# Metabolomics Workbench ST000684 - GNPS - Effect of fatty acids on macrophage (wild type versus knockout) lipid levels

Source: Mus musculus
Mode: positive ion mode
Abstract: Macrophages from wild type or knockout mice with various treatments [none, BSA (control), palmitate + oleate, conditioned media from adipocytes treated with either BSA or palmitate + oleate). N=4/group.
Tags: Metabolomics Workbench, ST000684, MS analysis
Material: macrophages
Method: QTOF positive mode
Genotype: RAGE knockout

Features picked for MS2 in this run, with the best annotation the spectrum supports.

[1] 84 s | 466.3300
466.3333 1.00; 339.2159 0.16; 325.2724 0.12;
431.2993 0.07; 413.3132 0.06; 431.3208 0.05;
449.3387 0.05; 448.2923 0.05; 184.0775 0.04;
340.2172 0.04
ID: Unknown.

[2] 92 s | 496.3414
496.3398 1.00 "C24H51NO7P+ (precursor)"; 184.0725 0.40 "C5H15NO4P+"; 478.3300 0.18 "C24H49NO6P+";
104.1067 0.09 "C5H14NO+"; 313.2727 0.03 "C19H37O3+"; 124.9988 0.02 "C2H6O4P+";
86.0971 0.02; 494.7654 0.01
ID: LPC 16:0, C24H50NO7P, [M+H]+; lysophosphatidylcholine by its class-specific fragments.

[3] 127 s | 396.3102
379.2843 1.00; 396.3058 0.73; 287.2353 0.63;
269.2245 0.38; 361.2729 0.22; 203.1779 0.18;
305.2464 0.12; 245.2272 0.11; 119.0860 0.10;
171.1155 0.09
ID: Not annotated.

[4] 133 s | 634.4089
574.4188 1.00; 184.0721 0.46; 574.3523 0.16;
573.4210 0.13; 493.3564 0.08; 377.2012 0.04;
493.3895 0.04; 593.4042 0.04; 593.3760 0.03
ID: No annotation.

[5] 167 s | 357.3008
357.3011 1.00 "C21H41O4+ (precursor)"; 339.2885 0.73 "C21H39O3+"; 265.2527 0.54 "C18H33O+";
247.2404 0.39 "C18H31+"; 283.2628 0.11 "C18H35O2+"; 341.0912 0.10;
135.1154 0.08; 340.3698 0.07; 121.1002 0.05 "C9H13+";
95.0846 0.05 "C7H11+"
ID: Level 3: C21H40O4 | [M+H]+ | MG 18:1 or isomer. Compound class: monoacylglycerol.

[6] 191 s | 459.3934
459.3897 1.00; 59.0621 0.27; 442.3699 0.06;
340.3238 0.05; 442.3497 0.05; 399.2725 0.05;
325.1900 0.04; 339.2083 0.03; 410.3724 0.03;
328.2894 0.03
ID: Unknown.

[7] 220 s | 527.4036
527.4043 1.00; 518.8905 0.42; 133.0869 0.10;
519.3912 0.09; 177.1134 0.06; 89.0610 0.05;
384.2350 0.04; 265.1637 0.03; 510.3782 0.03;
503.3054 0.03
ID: Unknown.

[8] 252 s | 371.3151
371.3161 1.00 "C22H43O4+ (precursor)"; 129.0543 0.59 "C6H9O3+"; 259.1872 0.27;
111.0439 0.26 "C6H7O2+"; 59.0641 0.21; 241.1809 0.18 "C14H25O3+";
147.0656 0.16 "C6H11O4+"; 101.0601 0.13 "C5H9O2+"; 83.0493 0.05 "C5H7O+";
71.0853 0.04 "C5H11+"
ID: C22H43O4+; most likely C22H42O4 as [M+H]+. No structure assigned.
Candidates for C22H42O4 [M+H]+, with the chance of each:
  Di(2-ethylhexyl) adipate, CCCCC(CC)COC(=O)CCCCC(=O)OCC(CC)CCCC (0.30)
  Dioctyl adipate, CCCCCCCCOC(=O)CCCCC(=O)OCCCCCCCC (0.12)
  bis(6-methylheptyl) hexanedioate, CC(C)CCCCCOC(=O)CCCCC(=O)OCCCCCC(C)C (0.04)
  none of these (0.54)

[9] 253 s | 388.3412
371.3148 1.00 "C22H43O4+"; 129.0546 0.48 "C6H9O3+"; 259.1899 0.21 "C14H27O4+";
111.0435 0.14 "C6H7O2+"; 147.0644 0.14 "C6H11O4+"; 241.1806 0.13;
101.0599 0.07 "C5H9O2+"; 339.3265 0.04
ID: The ion is C22H46NO4+. Likely class: Fatty Acyls.
